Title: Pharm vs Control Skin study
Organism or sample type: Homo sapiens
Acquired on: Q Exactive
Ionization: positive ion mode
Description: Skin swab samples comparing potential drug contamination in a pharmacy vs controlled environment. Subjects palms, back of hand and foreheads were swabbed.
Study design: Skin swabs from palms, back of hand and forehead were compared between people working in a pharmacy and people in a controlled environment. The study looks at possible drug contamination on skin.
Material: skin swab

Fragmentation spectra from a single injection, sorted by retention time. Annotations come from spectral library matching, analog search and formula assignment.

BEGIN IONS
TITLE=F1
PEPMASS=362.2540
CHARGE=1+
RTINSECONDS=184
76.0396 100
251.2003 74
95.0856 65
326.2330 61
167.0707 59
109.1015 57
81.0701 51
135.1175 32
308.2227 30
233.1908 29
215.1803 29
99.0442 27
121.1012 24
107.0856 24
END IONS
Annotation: Fragment formulas: 326.2330 C18H32NO4+, 251.2003 C16H27O2+, 167.0707 C9H11O3+, 109.1015 C8H13+, 95.0856 C7H11+, 76.0396 C2H6NO2+. Ion C18H36NO6+, likely [M+H]+ of C18H35NO6; structure open. Class: Carboxylic acids and derivatives. Estimated probability 0.95.
Candidates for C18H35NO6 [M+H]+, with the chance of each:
  O=C(O)CNC(=O)CCCCCCCC(O)C(O)CCCCCCO (in silico), p=16%
  none of these, p=84%

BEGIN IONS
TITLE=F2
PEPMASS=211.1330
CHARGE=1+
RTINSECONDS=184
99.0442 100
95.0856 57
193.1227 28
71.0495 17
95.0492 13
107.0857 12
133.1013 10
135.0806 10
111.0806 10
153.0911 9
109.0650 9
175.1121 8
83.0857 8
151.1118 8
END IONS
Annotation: Ion formula C12H19O3+; adduct and structure open. Estimated probability 1.00.

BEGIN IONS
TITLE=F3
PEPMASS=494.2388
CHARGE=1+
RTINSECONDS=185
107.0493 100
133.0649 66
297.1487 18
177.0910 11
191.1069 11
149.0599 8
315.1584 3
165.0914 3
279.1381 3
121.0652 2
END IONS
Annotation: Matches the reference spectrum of 1,7-bis(4-hydroxyphenyl)-5-[(2R,3R,4S,5S,6R)-3,4,5-trihydroxy-6-(hydroxymethyl)oxan-2-yl]oxyheptan-3-one. Formula C25H32O9, ion [M+NH4]+, structure O=C(CCc1ccc(O)cc1)CC(CCc1ccc(O)cc1)OC1OC(CO)C(O)C(O)C1O. No standard was run, so an isomer is possible. Class: Phenylpropanoids and polyketides / Diarylheptanoids.

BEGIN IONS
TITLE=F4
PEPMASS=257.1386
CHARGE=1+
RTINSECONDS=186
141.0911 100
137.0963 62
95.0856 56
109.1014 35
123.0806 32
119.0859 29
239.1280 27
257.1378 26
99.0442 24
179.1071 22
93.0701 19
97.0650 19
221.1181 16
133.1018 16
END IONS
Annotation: Ion C13H21O5+, likely [M+H]+ of C13H20O5; structure open. Estimated probability 0.92.
Candidates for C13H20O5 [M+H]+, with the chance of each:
  CC1CC(C)(C2OC(=O)C(C)C(O)C2C)OC1=O, p=11%
  none of these, p=89%

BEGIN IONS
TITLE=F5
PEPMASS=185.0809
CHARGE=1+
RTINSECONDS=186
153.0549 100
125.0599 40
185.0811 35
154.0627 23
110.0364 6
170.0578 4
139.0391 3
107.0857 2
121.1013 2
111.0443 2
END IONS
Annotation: Main product ions: 153.0549 C8H9O3+, 139.0391 C7H7O3+, 125.0599 C7H9O2+. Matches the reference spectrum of 3,4,5-Trimethoxyphenol. Formula C9H12O4, ion [M+H]+, structure COc1cc(O)cc(OC)c1OC. Class: Benzenoids / Phenols.

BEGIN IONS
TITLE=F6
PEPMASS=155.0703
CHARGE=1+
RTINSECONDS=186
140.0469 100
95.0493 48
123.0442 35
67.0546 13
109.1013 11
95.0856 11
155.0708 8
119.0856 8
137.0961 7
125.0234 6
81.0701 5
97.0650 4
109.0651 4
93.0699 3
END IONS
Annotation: Peaks explained: 123.0442 C7H7O2+, 95.0493 C6H7O+, 67.0546 C5H7+. Ion C8H11O3+, likely [M+H]+ of C8H10O3; structure open. Estimated probability 0.98.
Candidates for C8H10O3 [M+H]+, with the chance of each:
  Syringol, COc1cccc(OC)c1O, p=27%
  2,5-Dimethoxyphenol, COc1ccc(OC)c(O)c1, p=11%
  2,4-Dimethoxyphenol, COc1ccc(O)c(OC)c1, p=4%
  none of these, p=58%

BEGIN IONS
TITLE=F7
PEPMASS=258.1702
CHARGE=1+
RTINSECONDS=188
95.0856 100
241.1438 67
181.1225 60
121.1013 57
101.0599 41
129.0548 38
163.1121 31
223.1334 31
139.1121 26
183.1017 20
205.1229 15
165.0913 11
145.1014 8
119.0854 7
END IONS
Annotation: Ion formula C13H24NO4+; adduct and structure open. Estimated probability 1.00.

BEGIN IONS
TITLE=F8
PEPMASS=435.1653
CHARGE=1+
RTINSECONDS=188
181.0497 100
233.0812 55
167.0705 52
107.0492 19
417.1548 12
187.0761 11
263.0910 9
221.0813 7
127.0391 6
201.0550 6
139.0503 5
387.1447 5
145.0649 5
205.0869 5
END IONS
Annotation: Ion C22H27O9+, likely [M+H]+ of C22H26O9; structure open. Class: Furanoid lignans. Estimated probability 0.97.
Candidates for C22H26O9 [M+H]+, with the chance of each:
  Ciwujiatone, COc1cc(C(=O)C2COC(c3cc(OC)c(O)c(OC)c3)C2CO)cc(OC)c1O, p=49%
  none of these, p=51%

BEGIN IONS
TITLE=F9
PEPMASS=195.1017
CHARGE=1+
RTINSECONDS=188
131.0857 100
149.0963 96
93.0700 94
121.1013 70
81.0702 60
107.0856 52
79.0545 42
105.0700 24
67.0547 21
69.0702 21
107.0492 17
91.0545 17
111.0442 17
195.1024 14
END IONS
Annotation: Ion formula C11H15O3+; adduct and structure open. Estimated probability 1.00.

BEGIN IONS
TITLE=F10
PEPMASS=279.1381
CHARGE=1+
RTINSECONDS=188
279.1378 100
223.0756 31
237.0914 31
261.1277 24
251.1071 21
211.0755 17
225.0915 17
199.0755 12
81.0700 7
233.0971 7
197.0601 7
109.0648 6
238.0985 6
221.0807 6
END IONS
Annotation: Fragments: 261.1277 C19H17O+, 237.0914 C16H13O2+, 223.0756 C15H11O2+. Ion formula C19H19O2+; adduct and structure open. Estimated probability 1.00.

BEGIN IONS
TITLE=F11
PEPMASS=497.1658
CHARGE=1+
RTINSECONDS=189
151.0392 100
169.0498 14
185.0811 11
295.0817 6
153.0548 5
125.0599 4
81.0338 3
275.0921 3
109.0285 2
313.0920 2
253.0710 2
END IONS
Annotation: Main product ions: 185.0811 C9H13O4+, 169.0498 C8H9O4+, 151.0392 C8H7O3+. Ion formula C23H29O12+; adduct and structure open. Class: Tannins. Estimated probability 1.00.

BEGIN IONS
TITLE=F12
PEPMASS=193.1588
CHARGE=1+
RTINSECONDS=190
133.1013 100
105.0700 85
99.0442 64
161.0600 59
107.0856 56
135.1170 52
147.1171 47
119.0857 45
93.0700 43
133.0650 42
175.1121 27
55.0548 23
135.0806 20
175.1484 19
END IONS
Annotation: Ion formula C13H21O+; adduct and structure open. Estimated probability 1.00.

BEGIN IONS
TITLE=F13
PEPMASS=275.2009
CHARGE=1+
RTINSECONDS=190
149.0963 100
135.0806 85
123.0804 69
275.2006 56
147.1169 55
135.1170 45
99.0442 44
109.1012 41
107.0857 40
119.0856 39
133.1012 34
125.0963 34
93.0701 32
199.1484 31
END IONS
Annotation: Ion formula C18H27O2+; adduct and structure open. Estimated probability 1.00.

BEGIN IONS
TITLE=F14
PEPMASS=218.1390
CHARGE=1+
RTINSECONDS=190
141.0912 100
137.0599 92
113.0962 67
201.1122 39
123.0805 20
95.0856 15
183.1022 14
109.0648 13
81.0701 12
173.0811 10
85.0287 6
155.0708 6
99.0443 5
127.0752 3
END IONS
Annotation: Ion formula C10H20NO4+; adduct and structure open. Estimated probability 1.00.

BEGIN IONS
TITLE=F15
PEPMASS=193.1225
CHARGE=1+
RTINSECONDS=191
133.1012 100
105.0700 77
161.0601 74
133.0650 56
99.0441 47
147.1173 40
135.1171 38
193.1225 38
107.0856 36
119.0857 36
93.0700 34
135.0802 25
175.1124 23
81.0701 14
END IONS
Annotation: Fragment formulas: 133.1012 C10H13+, 105.0700 C8H9+. Ion formula C12H17O2+; adduct and structure open. Estimated probability 1.00.

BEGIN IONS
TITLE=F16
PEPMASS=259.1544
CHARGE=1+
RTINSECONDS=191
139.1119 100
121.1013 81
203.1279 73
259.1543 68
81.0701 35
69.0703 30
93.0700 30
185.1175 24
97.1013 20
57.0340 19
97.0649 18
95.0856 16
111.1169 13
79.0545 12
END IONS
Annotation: Tentative composition C13H23O5+. Estimated probability 0.88.
Candidates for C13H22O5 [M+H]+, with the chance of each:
  10-(oxiran-2-ylmethoxy)-10-oxodecanoic acid, O=C(O)CCCCCCCCC(=O)OCC1CO1, p=25%
  none of these, p=75%

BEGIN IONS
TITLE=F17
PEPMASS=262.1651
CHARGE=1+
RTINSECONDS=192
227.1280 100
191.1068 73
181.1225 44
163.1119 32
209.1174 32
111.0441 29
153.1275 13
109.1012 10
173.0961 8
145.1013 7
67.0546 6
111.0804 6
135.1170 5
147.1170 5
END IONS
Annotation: Main product ions: 227.1280 C12H19O4+, 191.1068 C12H15O2+, 181.1225 C11H17O2+. Ion C12H24NO5+, likely [M+NH4]+ of C12H20O5; structure open. Estimated probability 0.99.
Candidates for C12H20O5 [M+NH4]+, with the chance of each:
  4-Oxododecanedioic acid, O=C(O)CCCCCCCC(=O)CCC(=O)O, p=30%
  6-Oxododecanedioic acid, O=C(O)CCCCCC(=O)CCCCC(=O)O, p=4%
  none of these, p=66%

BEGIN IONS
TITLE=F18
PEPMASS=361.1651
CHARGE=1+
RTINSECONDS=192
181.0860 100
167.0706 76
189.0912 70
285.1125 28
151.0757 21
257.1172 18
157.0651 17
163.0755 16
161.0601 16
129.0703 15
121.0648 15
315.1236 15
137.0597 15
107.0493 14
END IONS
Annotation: Main product ions: 285.1125 C17H17O4+, 257.1172 C16H17O3+, 189.0912 C12H13O2+, 181.0860 C10H13O3+, 167.0706 C9H11O3+, 151.0757 C9H11O2+. Ion formula C20H25O6+; adduct and structure open. Estimated probability 1.00.

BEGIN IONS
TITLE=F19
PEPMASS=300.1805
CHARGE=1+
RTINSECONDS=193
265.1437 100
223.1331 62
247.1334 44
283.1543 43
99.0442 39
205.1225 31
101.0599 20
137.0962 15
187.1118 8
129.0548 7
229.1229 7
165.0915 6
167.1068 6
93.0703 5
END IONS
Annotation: Ion C15H26NO5+, likely [M+NH4]+ of C15H22O5; structure open. Estimated probability 0.94.

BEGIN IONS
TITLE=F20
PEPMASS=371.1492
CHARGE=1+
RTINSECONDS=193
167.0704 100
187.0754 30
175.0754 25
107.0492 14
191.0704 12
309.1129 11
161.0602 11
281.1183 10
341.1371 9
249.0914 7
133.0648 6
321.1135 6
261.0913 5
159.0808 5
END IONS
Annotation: Tentative composition C21H23O6+. Estimated probability 0.88.

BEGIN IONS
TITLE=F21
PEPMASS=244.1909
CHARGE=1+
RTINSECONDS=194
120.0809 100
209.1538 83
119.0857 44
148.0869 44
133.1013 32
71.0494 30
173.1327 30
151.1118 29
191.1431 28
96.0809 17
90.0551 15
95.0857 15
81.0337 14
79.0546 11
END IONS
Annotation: Peaks explained: 209.1538 C13H21O2+, 133.1013 C10H13+, 119.0857 C9H11+, 71.0494 C4H7O+. Ion formula C13H26NO3+; adduct and structure open. Estimated probability 1.00.

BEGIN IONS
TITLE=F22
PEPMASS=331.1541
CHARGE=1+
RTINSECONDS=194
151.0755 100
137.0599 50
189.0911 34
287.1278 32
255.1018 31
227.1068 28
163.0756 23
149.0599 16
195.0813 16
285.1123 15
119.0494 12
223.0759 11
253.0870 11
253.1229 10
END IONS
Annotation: Ion formula C19H23O5+; adduct and structure open. Estimated probability 1.00.

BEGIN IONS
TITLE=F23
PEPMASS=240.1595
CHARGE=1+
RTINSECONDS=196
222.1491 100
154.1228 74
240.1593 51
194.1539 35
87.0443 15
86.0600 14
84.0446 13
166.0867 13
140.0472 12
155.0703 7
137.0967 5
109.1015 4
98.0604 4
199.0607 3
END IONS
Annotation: Peaks explained: 222.1491 C13H20NO2+, 194.1539 C12H20NO+, 154.1228 C9H16NO+, 87.0443 C4H7O2+, 86.0600 C4H8NO+, 84.0446 C4H6NO+. Ion C13H22NO3+, likely [M+H]+ of C13H21NO3; structure open. Estimated probability 0.79.

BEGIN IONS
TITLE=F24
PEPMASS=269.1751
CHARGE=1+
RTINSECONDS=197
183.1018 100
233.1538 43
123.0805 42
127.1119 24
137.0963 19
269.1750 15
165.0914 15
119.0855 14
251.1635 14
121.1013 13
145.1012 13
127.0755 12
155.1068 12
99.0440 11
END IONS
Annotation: Fragments: 233.1538 C15H21O2+, 183.1018 C10H15O3+, 137.0963 C9H13O+, 127.1119 C8H15O+. Ion formula C15H25O4+; adduct and structure open. Estimated probability 1.00.

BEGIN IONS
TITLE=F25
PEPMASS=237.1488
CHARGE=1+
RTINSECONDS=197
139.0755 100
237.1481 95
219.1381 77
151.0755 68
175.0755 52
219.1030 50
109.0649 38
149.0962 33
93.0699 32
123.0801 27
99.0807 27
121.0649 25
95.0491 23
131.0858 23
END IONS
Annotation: Fragments: 219.1381 C14H19O2+, 175.0755 C11H11O2+, 151.0755 C9H11O2+, 139.0755 C8H11O2+. Ion formula C14H21O3+; adduct and structure open. Estimated probability 1.00.

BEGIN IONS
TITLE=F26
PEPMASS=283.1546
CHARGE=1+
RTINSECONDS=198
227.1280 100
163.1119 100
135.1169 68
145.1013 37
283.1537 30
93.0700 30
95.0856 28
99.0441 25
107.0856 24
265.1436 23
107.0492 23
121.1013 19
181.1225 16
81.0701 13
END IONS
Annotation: Ion formula C15H23O5+; adduct and structure open. Estimated probability 1.00.

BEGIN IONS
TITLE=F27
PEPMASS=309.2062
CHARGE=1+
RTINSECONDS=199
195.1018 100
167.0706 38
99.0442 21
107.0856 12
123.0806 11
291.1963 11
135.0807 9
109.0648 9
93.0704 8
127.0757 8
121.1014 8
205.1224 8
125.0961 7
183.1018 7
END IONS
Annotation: Ion formula C18H29O4+; adduct and structure open. Estimated probability 0.99.

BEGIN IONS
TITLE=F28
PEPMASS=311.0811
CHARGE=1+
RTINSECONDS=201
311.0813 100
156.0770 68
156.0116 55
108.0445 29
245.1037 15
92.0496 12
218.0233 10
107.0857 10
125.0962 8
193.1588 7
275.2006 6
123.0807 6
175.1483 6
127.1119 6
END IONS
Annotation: Fragments: 156.0770 C6H10N3O2+, 156.0116 C6H6NO2S+. Tentative: Sulfadimethoxine (C12H14N4O4S, [M+H]+), COc1cc(NS(=O)(=O)c2ccc(N)cc2)nc(OC)n1, or a close isomer. The isomer Sulfadoxine (COc1ncnc(NS(=O)(=O)c2ccc(N)cc2)c1OC) fits about as well. Compound class: Benzene and substituted derivatives.

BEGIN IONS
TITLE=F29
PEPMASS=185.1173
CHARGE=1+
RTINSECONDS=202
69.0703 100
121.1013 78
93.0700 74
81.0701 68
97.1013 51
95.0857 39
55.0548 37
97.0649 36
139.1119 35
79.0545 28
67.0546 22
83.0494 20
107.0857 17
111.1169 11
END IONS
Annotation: Peaks explained: 121.1013 C9H13+, 97.1013 C7H13+, 95.0857 C7H11+, 93.0700 C7H9+, 81.0701 C6H9+, 69.0703 C5H9+. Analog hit: Allyl hexanoate | C=CCOC(=O)CCCCC | [M+H]+ | delta +27.9949 | +CO. That gives C10H16O3 ([M+H]+). Treat the relationship as a lead only.

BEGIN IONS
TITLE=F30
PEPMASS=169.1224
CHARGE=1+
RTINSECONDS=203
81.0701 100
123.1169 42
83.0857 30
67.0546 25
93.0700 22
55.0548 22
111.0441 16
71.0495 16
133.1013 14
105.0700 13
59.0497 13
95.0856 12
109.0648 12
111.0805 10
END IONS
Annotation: Ion formula C10H17O2+; adduct and structure open. Estimated probability 1.00.
